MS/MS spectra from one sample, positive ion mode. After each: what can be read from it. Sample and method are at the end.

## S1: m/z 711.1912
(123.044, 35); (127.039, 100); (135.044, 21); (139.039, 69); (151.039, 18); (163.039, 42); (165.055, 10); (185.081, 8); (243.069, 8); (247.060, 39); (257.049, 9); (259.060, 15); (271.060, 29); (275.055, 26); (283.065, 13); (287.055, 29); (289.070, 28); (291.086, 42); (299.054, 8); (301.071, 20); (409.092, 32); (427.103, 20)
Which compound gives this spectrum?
Main product ions: 291.086 C15H15O6+, 163.039 C9H7O3+, 139.039 C7H7O3+, 127.039 C6H7O3+. Likely formula C35H34O16 ([M+H]+, ion C35H35O16+). Likely class: Flavonoids. Confidence 0.98. It comes off at 105 s.
Structure candidates for C35H34O16 [M+H]+, most likely first: 0.16 Oc1cc(O)c2c(c1)OC(c1ccc(O)c(O)c1)C(OC1OCC(O)C(O)C1O)C2c1c(O)cc(O)c2c1OC(c1ccc(O)c(O)c1)C(O)C2 (in silico); 0.06 Oc1cc(O)c2c(c1)OC(c1ccc(O)c(O)c1)C(O)C2c1c(OC2OCC(O)C(O)C2O)cc(O)c2c1OC(c1ccc(O)c(O)c1)C(O)C2; 0.78 other

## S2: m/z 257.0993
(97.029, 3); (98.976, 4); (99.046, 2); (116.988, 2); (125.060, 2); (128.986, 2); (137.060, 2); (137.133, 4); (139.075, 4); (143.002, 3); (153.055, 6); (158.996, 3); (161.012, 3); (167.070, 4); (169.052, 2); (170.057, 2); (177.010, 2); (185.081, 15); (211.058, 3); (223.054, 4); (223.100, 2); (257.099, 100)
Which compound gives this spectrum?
Likely formula C10H18O6 ([M+Na]+, ion C10H18NaO6+). Another ion of the same compound would help confirm this. Confidence 0.90. It comes off at 109 s.

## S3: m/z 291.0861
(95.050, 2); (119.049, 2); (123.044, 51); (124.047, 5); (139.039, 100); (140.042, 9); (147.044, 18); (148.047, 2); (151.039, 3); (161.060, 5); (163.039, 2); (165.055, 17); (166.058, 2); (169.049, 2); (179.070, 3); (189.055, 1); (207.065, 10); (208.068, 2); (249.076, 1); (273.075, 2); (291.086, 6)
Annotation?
Assigned ions: 165.055 C9H9O3+, 147.044 C9H7O2+, 139.039 C7H7O3+, 123.044 C7H7O2+. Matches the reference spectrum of epicatechin. Formula C15H14O6, ion [M+H]+, structure Oc1cc(O)c2c(c1)OC(c1ccc(O)c(O)c1)C(O)C2. The spectrum does not separate it from 3`,4,4`,5,7-Pentahydroxyflavan (Oc1cc(O)c2c(c1)OC(c1ccc(O)c(O)c1)CC2O). May be an in-source fragment of S1. It comes off at 107 s.

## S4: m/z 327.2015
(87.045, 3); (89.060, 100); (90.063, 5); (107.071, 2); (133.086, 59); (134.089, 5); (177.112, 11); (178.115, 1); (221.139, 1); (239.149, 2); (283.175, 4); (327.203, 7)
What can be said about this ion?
Main product ions: 177.112 C8H17O4+, 89.060 C4H9O2+. Composition C14H31O8+; not identified further. Confidence 1.00. It comes off at 109 s.

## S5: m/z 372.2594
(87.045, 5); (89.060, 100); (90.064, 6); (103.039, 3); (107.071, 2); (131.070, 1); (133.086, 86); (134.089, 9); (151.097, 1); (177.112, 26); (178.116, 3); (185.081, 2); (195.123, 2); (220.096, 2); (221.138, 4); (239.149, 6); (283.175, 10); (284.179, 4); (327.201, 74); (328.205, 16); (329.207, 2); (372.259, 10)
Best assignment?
Assigned ions: 327.201 C14H31O8+, 283.175 C12H27O7+, 239.149 C10H23O6+, 177.112 C8H17O4+, 89.060 C4H9O2+, 87.045 C4H7O2+. Likely formula C16H34O8 ([M+NH4]+, ion C16H38NO8+). Confidence 0.94. It comes off at 108 s.
Structure candidates for C16H34O8 [M+NH4]+, most likely first: 0.20 CCOCCOCCOCCOCCOCCOCCOCCO; 0.80 other

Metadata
Listed for the study as a whole: Homo sapiens, environmental samples
MS platform: Orbitrap (Q-Exactive)
Study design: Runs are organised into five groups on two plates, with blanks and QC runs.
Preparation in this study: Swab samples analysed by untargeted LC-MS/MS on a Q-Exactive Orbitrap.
Material: swab
MassIVE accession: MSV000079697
